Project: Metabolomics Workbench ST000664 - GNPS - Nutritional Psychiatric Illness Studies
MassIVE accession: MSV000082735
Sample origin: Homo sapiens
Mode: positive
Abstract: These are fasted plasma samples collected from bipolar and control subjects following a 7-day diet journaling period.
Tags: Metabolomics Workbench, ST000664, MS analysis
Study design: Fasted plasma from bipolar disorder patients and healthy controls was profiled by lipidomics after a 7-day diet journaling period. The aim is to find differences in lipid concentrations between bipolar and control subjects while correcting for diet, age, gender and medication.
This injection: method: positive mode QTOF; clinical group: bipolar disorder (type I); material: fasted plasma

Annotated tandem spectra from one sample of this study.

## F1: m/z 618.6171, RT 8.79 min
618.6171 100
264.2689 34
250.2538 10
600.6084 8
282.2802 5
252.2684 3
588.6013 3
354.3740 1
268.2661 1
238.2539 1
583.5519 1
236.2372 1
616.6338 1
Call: Lipid: Cer 41:1;O2 (C41H81NO3, [M+H-H2O]+). Sum composition; the individual chains are not resolved.
Assigned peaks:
  m/z 618.6171 C41H80NO2+ precursor
  m/z 600.6084 C41H78NO+ loss of H2O
  m/z 282.2802 C18H36NO+
  m/z 264.2689 C18H34N+
  m/z 252.2684 C17H34N+
  m/z 250.2538 C17H32N+

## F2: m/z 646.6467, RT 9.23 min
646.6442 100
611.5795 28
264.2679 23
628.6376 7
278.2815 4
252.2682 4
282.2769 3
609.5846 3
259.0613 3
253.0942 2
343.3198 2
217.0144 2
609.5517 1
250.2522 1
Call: Cer 18:1;O2/25:0, C43H85NO3, [M+H-H2O]+; ceramide by its class-specific fragments.
Assigned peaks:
  m/z 646.6442 C43H84NO2+ precursor
  m/z 628.6376 C43H82NO+ loss of H2O
  m/z 264.2679 C18H34N+
  m/z 252.2682 C17H34N+
  m/z 250.2522 C17H32N+

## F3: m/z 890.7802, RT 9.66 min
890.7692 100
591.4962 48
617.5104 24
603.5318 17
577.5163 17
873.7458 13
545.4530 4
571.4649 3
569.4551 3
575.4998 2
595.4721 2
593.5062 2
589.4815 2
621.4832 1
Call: Composition C55H104NO7+; not identified further. Confidence 0.99.
Assigned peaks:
  m/z 617.5104 C39H69O5+
  m/z 603.5318 C39H71O4+
  m/z 591.4962 C37H67O5+
  m/z 577.5163 C37H69O4+
